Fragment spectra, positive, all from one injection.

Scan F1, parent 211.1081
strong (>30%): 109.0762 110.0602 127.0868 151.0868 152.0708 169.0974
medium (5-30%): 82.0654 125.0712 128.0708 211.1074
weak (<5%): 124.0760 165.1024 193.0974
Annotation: The ion is C10H15N2O3+. Retention time: 35 s.
Peaks:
- 82.0654 = C5H8N+
- 109.0762 = C6H9N2+
- 110.0602 = C6H8NO+
- 125.0712 = C6H9N2O+ (C4H6O2 lost)
- 127.0868 = C6H11N2O+ (C4H4O2 lost)
- 128.0708 = C6H10NO2+ (C4H5NO lost)
- 151.0868 = C8H11N2O+ (C2H4O2 lost)
- 152.0708 = C8H10NO2+ (C2H5NO lost)
- 169.0974 = C8H13N2O2+ (C2H2O lost)
- 193.0974 = C10H13N2O2+ (H2O lost)
- 211.1074 = precursor

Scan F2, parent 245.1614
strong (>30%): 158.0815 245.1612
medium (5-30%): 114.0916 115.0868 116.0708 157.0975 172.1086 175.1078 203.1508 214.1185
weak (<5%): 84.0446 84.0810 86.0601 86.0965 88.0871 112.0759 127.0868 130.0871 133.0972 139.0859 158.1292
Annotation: Ion C10H21N4O3+, likely [M+H]+ of C10H20N4O3; structure open. Likely class: Carboxylic acids and derivatives. Retention time: 38 s.
Peaks:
- 84.0810 = C5H10N+
- 86.0965 = C5H12N+
- 88.0871 = C3H10N3+
- 112.0759 = C6H10NO+
- 114.0916 = C6H12NO+
- 115.0868 = C5H11N2O+
- 116.0708 = C5H10NO2+
- 127.0868 = C6H11N2O+
- 133.0972 = C5H13N2O2+
- 139.0859 = C7H11N2O+
- 157.0975 = C7H13N2O2+ (C3H8N2O lost)
- 158.0815 = C7H12NO3+ (C3H9N3 lost)
- 158.1292 = C7H16N3O+ (C3H5NO2 lost)
- 172.1086 = C7H14N3O2+ (C3H7NO lost)
- 175.1078 = C7H15N2O3+ (C3H6N2 lost)
- 203.1508 = C8H19N4O2+ (C2H2O lost)
- 214.1185 = C9H16N3O3+ (CH5N lost)
- 245.1612 = precursor
Possible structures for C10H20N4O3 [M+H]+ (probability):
- 23% CN=C(NC)NCCCC(NC(C)=O)C(=O)O (in silico)
- 77% not listed

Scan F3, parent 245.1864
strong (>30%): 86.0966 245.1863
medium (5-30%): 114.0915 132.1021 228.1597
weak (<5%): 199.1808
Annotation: Ion C12H25N2O3+, likely [M+H]+ of C12H24N2O3; structure open. Likely class: Carboxylic acids and derivatives. Retention time: 124 s.
Peaks:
- 86.0966 = C5H12N+
- 114.0915 = C6H12NO+
- 132.1021 = C6H14NO2+
- 228.1597 = C12H22NO3+ (NH3 lost)
- 245.1863 = precursor
Possible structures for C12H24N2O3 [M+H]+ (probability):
- 22% 2-(6-aminohexanoylamino)-4-methylpentanoic acid, CC(C)CC(NC(=O)CCCCCN)C(=O)O
- 8% 2-(6-aminohexanoylamino)-3-methylpentanoic acid, CCC(C)C(NC(=O)CCCCCN)C(=O)O
- 7% N-(6-aminohexanoyl)-6-aminohexanoic acid, NCCCCCC(=O)NCCCCCC(=O)O
- 63% not listed

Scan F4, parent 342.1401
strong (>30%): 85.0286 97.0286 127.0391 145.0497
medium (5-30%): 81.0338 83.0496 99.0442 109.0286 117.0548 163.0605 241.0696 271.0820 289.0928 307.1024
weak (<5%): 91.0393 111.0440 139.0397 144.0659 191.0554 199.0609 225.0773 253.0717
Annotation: Ion C12H24NO10+, likely [M+NH4]+ of C12H20O10; structure open. Retention time: 31 s.
Peaks:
- 81.0338 = C5H5O+
- 83.0496 = C5H7O+
- 85.0286 = C4H5O2+
- 97.0286 = C5H5O2+
- 99.0442 = C5H7O2+
- 109.0286 = C6H5O2+
- 117.0548 = C5H9O3+
- 127.0391 = C6H7O3+
- 145.0497 = C6H9O4+
- 163.0605 = C6H11O5+
- 199.0609 = C9H11O5+
- 253.0717 = C12H13O6+ (H11NO4 lost)
- 271.0820 = C12H15O7+ (H9NO3 lost)
- 289.0928 = C12H17O8+ (2 H2O + NH3 lost)
- 307.1024 = C12H19O9+ (H2O + NH3 lost)

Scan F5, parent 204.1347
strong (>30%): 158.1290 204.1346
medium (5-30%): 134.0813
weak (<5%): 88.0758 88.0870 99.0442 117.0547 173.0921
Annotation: Ion C8H18N3O3+, likely [M+H]+ of C8H17N3O3; structure open. Retention time: 37 s.
Peaks:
- 88.0758 = C4H10NO+
- 117.0547 = C5H9O3+ (C3H9N3 lost)
- 134.0813 = C5H12NO3+ (C3H6N2 lost)
- 158.1290 = C7H16N3O+ (CH2O2 lost)
- 173.0921 = C7H13N2O3+ (CH5N lost)
- 204.1346 = precursor
Possible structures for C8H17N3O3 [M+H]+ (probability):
- 20% CN=C(NC)NCCCC(O)C(=O)O (in silico)
- 80% not listed

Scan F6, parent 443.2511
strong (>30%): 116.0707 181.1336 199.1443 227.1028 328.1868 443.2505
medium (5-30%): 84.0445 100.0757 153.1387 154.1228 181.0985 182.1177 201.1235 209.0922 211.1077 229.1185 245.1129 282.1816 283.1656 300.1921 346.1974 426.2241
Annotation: Ion C20H35N4O7+, likely [M+H]+ of C20H34N4O7; structure open. Likely class: Carboxylic acids and derivatives. Retention time: 121 s.
Peaks:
- 84.0445 = C4H6NO+
- 100.0757 = C5H10NO+
- 116.0707 = C5H10NO2+
- 153.1387 = C9H17N2+
- 154.1228 = C9H16NO+
- 181.1336 = C10H17N2O+
- 182.1177 = C10H16NO2+
- 199.1443 = C10H19N2O2+
- 201.1235 = C9H17N2O3+
- 209.0922 = C10H13N2O3+
- 211.1077 = C10H15N2O3+
- 227.1028 = C10H15N2O4+
- 229.1185 = C10H17N2O4+
- 245.1129 = C10H17N2O5+
- 282.1816 = C14H24N3O3+
- 283.1656 = C14H23N2O4+
- 300.1921 = C14H26N3O4+
- 328.1868 = C15H26N3O5+
- 346.1974 = C15H28N3O6+ (C5H7NO lost)
- 426.2241 = C20H32N3O7+ (NH3 lost)
- 443.2505 = precursor

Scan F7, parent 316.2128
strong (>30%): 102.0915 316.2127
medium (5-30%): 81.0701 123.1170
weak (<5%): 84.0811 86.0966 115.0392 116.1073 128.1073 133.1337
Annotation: Ion C16H30NO5+, likely [M+H]+ of C16H29NO5; structure open. Likely class: Fatty Acyls. Retention time: 127 s.
Peaks:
- 81.0701 = C6H9+
- 102.0915 = C5H12NO+
- 115.0392 = C5H7O3+
- 123.1170 = C9H15+
- 316.2127 = precursor
Possible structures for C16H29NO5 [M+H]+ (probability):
- 11% COC(=O)CCC(=O)OCCN1C(C)(C)CC(O)CC1(C)C
- 3% CC1(C)CC(OC(=O)CCCC(=O)O)CC(C)(C)N1CCO (in silico)
- 3% COC(=O)CCC(=O)OC1CC(C)(C)N(CCO)C(C)(C)C1 (in silico)
- 83% not listed

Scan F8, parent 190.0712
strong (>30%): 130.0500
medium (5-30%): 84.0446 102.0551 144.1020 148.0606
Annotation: C7H11NO5, seen as [M+H]+. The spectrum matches N-acetyl-dl-glutamic acid, C(CC(NC(C)=O)C(=O)O)C(=O)O (MSI level 2). Belongs to Organic acids and derivatives / Carboxylic acids and derivatives. Retention time: 38 s.
Peaks:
- 84.0446 = C4H6NO+
- 102.0551 = C4H8NO2+ (C3H4O3 lost)
- 130.0500 = C5H8NO3+ from *CC(NC(C)=O)C(=O)O
- 148.0606 = C5H10NO4+ (C2H2O lost)

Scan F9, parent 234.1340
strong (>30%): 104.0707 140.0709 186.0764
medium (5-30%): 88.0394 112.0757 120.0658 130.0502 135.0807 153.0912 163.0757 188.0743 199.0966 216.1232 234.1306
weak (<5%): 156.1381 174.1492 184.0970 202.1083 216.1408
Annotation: Ion C10H20NO5+, likely [M+H]+ of C10H19NO5; structure open. Likely class: Carboxylic acids and derivatives. Retention time: 126 s.
Peaks:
- 88.0394 = C3H6NO2+
- 104.0707 = C4H10NO2+
- 112.0757 = C6H10NO+
- 120.0658 = C4H10NO3+
- 130.0502 = C5H8NO3+
- 135.0807 = C9H11O+ (CH9NO4 lost)
- 140.0709 = C7H10NO2+ (C3H10O3 lost)
- 153.0912 = C9H13O2+ (CH7NO3 lost)
- 156.1381 = C9H18NO+ (CH2O4 lost)
- 163.0757 = C10H11O2+ (H9NO3 lost)
- 186.0764 = C8H12NO4+ (C2H8O lost)
- 199.0966 = C10H15O4+ (H2O + NH3 lost)
- 202.1083 = C9H16NO4+ (CH4O lost)
- 216.1232 = C10H18NO4+ (H2O lost)
Possible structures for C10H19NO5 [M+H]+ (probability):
- 26% Hopantenic acid, CC(C)(CO)C(O)C(=O)NCCCC(=O)O
- 6% Methyl pantothenate, COC(=O)CCNC(=O)C(O)C(C)(C)CO
- 4% CC(CNC(=O)C(O)C(C)(C)CO)C(=O)O
- 64% not listed

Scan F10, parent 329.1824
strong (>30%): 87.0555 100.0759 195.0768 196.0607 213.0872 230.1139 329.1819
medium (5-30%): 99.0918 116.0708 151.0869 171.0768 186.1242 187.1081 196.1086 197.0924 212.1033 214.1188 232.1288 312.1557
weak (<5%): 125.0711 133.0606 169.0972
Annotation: Ion C14H25N4O5+, likely [M+H]+ of C14H24N4O5; structure open. Retention time: 36 s.
Peaks:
- 87.0555 = C3H7N2O+
- 99.0918 = C5H11N2+
- 100.0759 = C5H10NO+
- 116.0708 = C5H10NO2+
- 151.0869 = C8H11N2O+
- 171.0768 = C7H11N2O3+
- 186.1242 = C8H16N3O2+
- 187.1081 = C8H15N2O3+
- 195.0768 = C9H11N2O3+
- 196.0607 = C9H10NO4+
- 196.1086 = C9H14N3O2+
- 197.0924 = C9H13N2O3+
- 212.1033 = C9H14N3O3+
- 213.0872 = C9H13N2O4+
- 214.1188 = C9H16N3O3+
- 230.1139 = C9H16N3O4+ (C5H9NO lost)
- 232.1288 = C9H18N3O4+ (C5H7NO lost)
- 312.1557 = C14H22N3O5+ (NH3 lost)
- 329.1819 = precursor
Possible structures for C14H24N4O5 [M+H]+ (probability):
- 15% Val-Asn-Pro, CC(C)C(N)C(=O)NC(CC(N)=O)C(=O)N1CCCC1C(=O)O
- 8% NCCCCC(=O)NC(CC(N)=O)C(=O)N1CCCC1C(=O)O (in silico)
- 77% not listed

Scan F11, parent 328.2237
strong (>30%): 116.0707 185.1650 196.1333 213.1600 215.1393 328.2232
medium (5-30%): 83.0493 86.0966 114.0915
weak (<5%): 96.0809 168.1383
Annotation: Ion C16H30N3O4+, likely [M+H]+ of C16H29N3O4; structure open. Likely class: Carboxylic acids and derivatives. Retention time: 124 s.
Peaks:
- 83.0493 = C5H7O+
- 86.0966 = C5H12N+
- 114.0915 = C6H12NO+
- 116.0707 = C5H10NO2+
- 168.1383 = C10H18NO+
- 185.1650 = C10H21N2O+
- 196.1333 = C11H18NO2+
- 213.1600 = C11H21N2O2+
- 215.1393 = C10H19N2O3+
- 328.2232 = precursor
Possible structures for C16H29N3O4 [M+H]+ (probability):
- 7% CC(C)C(NC(=O)CCCCCN)C(=O)N1CCCC1C(=O)O (in silico)
- 4% Leu-Val-Pro, CC(C)CC(N)C(=O)NC(C(=O)N1CCCC1C(=O)O)C(C)C
- 89% not listed

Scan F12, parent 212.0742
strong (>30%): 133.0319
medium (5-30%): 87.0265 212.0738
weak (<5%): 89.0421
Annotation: Ion C10H14NO2S+, likely [M]+ of C10H14NO2S; structure open. Retention time: 51 s.
Peaks:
- 87.0265 = C4H7S+
- 133.0319 = C5H9O2S+ (C5H5N lost)
- 212.0738 = precursor
Possible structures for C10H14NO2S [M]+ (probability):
- 23% CSCCC(C(=O)O)[n+]1ccccc1 (in silico)
- 77% not listed

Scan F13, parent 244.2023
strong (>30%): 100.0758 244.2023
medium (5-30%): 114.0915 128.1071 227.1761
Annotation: Ion C12H26N3O2+, likely [M+H]+ of C12H25N3O2; structure open. Likely class: Carboxylic acids and derivatives. Retention time: 40 s.
Peaks:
- 100.0758 = C5H10NO+
- 114.0915 = C6H12NO+
- 128.1071 = C7H14NO+
- 227.1761 = C12H23N2O2+ (NH3 lost)
- 244.2023 = precursor
Possible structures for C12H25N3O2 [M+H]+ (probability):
- 11% CCC(=O)NCCCCNCCCNC(C)=O (in silico)
- 5% CCC(=O)NCCCNCCCCNC(C)=O (in silico)
- 84% not listed

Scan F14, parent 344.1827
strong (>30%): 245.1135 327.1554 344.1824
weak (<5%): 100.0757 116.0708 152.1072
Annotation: Ion C15H26N3O6+, likely [M+H]+ of C15H25N3O6; structure open. Likely class: Carboxylic acids and derivatives. Retention time: 42 s.
Peaks:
- 100.0757 = C5H10NO+
- 245.1135 = C10H17N2O5+ (C5H9NO lost)
- 327.1554 = C15H23N2O6+ (NH3 lost)
- 344.1824 = precursor

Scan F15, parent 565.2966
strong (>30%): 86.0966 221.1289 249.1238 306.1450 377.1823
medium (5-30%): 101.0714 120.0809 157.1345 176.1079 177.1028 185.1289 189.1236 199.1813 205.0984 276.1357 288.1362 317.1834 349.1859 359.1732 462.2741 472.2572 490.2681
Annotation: Ion C26H41N6O8+, likely [M+H]+ of C26H40N6O8; structure open. Likely class: Polypeptides. Retention time: 130 s.
Peaks:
- 86.0966 = C5H12N+
- 101.0714 = C4H9N2O+
- 120.0809 = C8H10N+
- 157.1345 = C8H17N2O+
- 176.1079 = C11H14NO+
- 177.1028 = C10H13N2O+
- 185.1289 = C9H17N2O2+
- 189.1236 = C8H17N2O3+
- 199.1813 = C11H23N2O+
- 221.1289 = C12H17N2O2+
- 249.1238 = C13H17N2O3+
- 306.1450 = C15H20N3O4+
- 349.1859 = C16H29O8+
- 377.1823 = C18H25N4O5+
- 472.2572 = C24H34N5O5+ (C2H7NO3 lost)

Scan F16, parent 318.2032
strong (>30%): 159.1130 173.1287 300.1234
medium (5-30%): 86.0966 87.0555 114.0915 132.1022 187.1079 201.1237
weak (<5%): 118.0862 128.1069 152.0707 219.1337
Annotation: Ion C14H28N3O5+, likely [M+H]+ of C14H27N3O5; structure open. Likely class: Carboxylic acids and derivatives. Retention time: 125 s.
Peaks:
- 86.0966 = C5H12N+
- 87.0555 = C3H7N2O+
- 114.0915 = C6H12NO+
- 132.1022 = C6H14NO2+
- 152.0707 = C8H10NO2+
- 159.1130 = C7H15N2O2+
- 173.1287 = C8H17N2O2+
- 187.1079 = C8H15N2O3+
- 201.1237 = C9H17N2O3+
- 219.1337 = C9H19N2O4+ (C5H9NO lost)
Possible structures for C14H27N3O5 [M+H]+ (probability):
- 14% Ser-Val-Ile, CCC(C)C(NC(=O)C(NC(=O)C(N)CO)C(C)C)C(=O)O
- 6% Ser-Val-Leu, CC(C)CC(NC(=O)C(NC(=O)C(N)CO)C(C)C)C(=O)O
- 5% Ser-Leu-Val, CC(C)CC(NC(=O)C(N)CO)C(=O)NC(C(=O)O)C(C)C
- 3% Ser-Ile-Val, CCC(C)C(NC(=O)C(N)CO)C(=O)NC(C(=O)O)C(C)C
- 72% not listed

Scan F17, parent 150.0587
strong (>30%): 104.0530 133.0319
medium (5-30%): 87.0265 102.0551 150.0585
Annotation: The ion is C5H12NO2S+. Likely class: Carboxylic acids and derivatives. Retention time: 31 s.
Peaks:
- 87.0265 = C4H7S+ (CH5NO2 lost)
- 102.0551 = C4H8NO2+ (CH4S lost)
- 104.0530 = C4H10NS+ (CH2O2 lost)
- 133.0319 = C5H9O2S+ (NH3 lost)
- 150.0585 = precursor

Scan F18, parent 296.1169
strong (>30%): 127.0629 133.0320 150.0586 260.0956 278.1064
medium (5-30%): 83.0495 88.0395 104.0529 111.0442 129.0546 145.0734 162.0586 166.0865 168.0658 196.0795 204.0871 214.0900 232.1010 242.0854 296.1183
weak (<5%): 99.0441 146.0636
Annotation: Ion C11H22NO6S+, likely [M+H]+ of C11H21NO6S; structure open. Retention time: 38 s.
Peaks:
- 83.0495 = C5H7O+
- 88.0395 = C3H6NO2+
- 99.0441 = C5H7O2+
- 104.0529 = C4H10NS+
- 111.0442 = C6H7O2+
- 129.0546 = C6H9O3+
- 133.0320 = C5H9O2S+
- 146.0636 = C6H12NOS+
- 150.0586 = C5H12NO2S+
- 162.0586 = C6H12NO2S+
- 166.0865 = C9H12NO2+
- 168.0658 = C8H10NO3+
- 196.0795 = C10H14NOS+
- 204.0871 = C8H14NO5+ (C3H8OS lost)
- 214.0900 = C10H16NO2S+ (CH6O4 lost)
- 232.1010 = C10H18NO3S+ (CH2O2 + H2O lost)
- 242.0854 = C11H16NO3S+ (3 H2O lost)
- 260.0956 = C11H18NO4S+ (2 H2O lost)
- 278.1064 = C11H20NO5S+ (H2O lost)
- 296.1183 = precursor
Possible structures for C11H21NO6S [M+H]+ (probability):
- 15% CSCCC(NCC1(O)OC(C)C(O)C1O)C(=O)O (in silico)
- 4% CSCCC(NC1OC(C)C(O)C(O)C1O)C(=O)O (in silico)
- 81% not listed

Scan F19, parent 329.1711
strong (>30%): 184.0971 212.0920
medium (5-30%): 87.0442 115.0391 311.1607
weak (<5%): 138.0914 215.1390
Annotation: Ion C15H25N2O6+, likely [M+H]+ of C15H24N2O6; structure open. Likely class: Carboxylic acids and derivatives. Retention time: 131 s.
Peaks:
- 87.0442 = C4H7O2+
- 115.0391 = C5H7O3+
- 138.0914 = C8H12NO+
- 184.0971 = C9H14NO3+
- 212.0920 = C10H14NO4+
- 311.1607 = C15H23N2O5+ (H2O lost)
Possible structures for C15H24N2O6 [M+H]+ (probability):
- 21% CC(C)C(NC(=O)C1CCCN1C(=O)CCCC(=O)O)C(=O)O (in silico)
- 79% not listed

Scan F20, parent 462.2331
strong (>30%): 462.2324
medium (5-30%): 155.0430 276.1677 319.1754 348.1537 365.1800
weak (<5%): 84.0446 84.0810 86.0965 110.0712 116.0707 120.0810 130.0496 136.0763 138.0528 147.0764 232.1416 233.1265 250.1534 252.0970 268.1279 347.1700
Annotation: Ion C20H33N5NaO6+, likely [M+Na]+ of C20H33N5O6; structure open. Retention time: 121 s.
Peaks:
- 84.0446 = C4H6NO+
- 84.0810 = C5H10N+
- 86.0965 = C5H12N+
- 110.0712 = C5H8N3+
- 116.0707 = C5H10NO2+
- 120.0810 = C8H10N+
- 130.0496 = C5H8NO3+
- 136.0763 = C8H10NO+
- 138.0528 = C5H9NNaO2+
- 147.0764 = C5H11N2O3+
- 155.0430 = C4H8N2NaO3+
- 233.1265 = C11H18N2NaO2+
- 250.1534 = C11H21N3NaO2+
- 268.1279 = C10H19N3NaO4+
- 319.1754 = C14H24N4NaO3+
- 347.1700 = C15H24N4NaO4+
- 348.1537 = C15H23N3NaO5+
- 365.1800 = C15H26N4NaO5+ (C5H7NO lost)
- 462.2324 = precursor

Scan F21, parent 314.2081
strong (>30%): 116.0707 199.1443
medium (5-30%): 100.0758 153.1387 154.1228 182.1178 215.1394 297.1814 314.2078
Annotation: Ion C15H28N3O4+, likely [M+H]+ of C15H27N3O4; structure open. Likely class: Carboxylic acids and derivatives. Retention time: 122 s.
Peaks:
- 100.0758 = C5H10NO+
- 116.0707 = C5H10NO2+
- 153.1387 = C9H17N2+
- 154.1228 = C9H16NO+
- 182.1178 = C10H16NO2+
- 199.1443 = C10H19N2O2+
- 215.1394 = C10H19N2O3+ (C5H9NO lost)
- 297.1814 = C15H25N2O4+ (NH3 lost)
- 314.2078 = precursor

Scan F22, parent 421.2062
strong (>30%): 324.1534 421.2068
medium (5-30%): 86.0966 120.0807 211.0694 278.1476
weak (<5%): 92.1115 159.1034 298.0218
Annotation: Ion C18H30N4NaO6+, likely [M+Na]+ of C18H30N4O6; structure open. This ion alone may not settle the call. Retention time: 133 s.
Peaks:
- 86.0966 = C5H12N+
- 120.0807 = C8H10N+
- 211.0694 = C7H12N2NaO4+
- 278.1476 = C12H21N3NaO3+
- 324.1534 = C13H23N3NaO5+ (C5H7NO lost)
- 421.2068 = precursor

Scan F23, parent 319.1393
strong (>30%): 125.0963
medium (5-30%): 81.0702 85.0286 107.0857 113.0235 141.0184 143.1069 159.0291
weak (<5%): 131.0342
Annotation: The ion is C14H23O8+. Retention time: 134 s.
Peaks:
- 81.0702 = C6H9+
- 85.0286 = C4H5O2+
- 107.0857 = C8H11+
- 113.0235 = C5H5O3+
- 125.0963 = C8H13O+
- 131.0342 = C5H7O4+
- 141.0184 = C6H5O4+
- 143.1069 = C8H15O2+
- 159.0291 = C6H7O5+

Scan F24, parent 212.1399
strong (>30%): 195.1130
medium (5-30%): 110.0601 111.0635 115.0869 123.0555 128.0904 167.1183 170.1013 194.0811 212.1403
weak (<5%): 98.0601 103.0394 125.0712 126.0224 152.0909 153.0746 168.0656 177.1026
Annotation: The ion is C10H18N3O2+. Retention time: 35 s.
Peaks:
- 98.0601 = C5H8NO+
- 110.0601 = C6H8NO+
- 115.0869 = C5H11N2O+ (C5H7NO lost)
- 123.0555 = C6H7N2O+ (C4H11NO lost)
- 167.1183 = C9H15N2O+ (CH3NO lost)
- 177.1026 = C10H13N2O+ (H2O + NH3 lost)
- 195.1130 = C10H15N2O2+ (NH3 lost)
- 212.1403 = precursor

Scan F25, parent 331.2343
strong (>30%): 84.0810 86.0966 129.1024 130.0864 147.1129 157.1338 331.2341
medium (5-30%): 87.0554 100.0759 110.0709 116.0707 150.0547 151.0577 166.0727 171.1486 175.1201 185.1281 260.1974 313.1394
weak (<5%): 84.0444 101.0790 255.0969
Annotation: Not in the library, but it fragments like isoleucylisoleucyllysine (CCC(C)C(N)C(=O)NC(C(=O)NC(CCCCN)C(=O)O)C(C)CC) offset by -42.0470 = -C3H6. So [M+H]+ of C15H30N4O4. The formula is firmer than the structure. Retention time: 35 s.
Peaks:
- 84.0444 = C4H6NO+
- 84.0810 = C5H10N+
- 86.0966 = C5H12N+
- 87.0554 = C3H7N2O+
- 110.0709 = C5H8N3+
- 116.0707 = C5H10NO2+
- 129.1024 = C6H13N2O+
- 130.0864 = C6H12NO2+
- 147.1129 = C6H15N2O2+
- 157.1338 = C8H17N2O+
- 185.1281 = C9H17N2O2+
- 260.1974 = C12H26N3O3+ (C3H5NO lost)
- 331.2341 = precursor

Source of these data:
Organism: Mus musculus
Mass spectrometer: Q Exactive
Run details: material: feces
Title: IHCair BSH mouse fecal QE
Keywords: mouse, fecal, hypoxia, bile salt hydrolase, bile
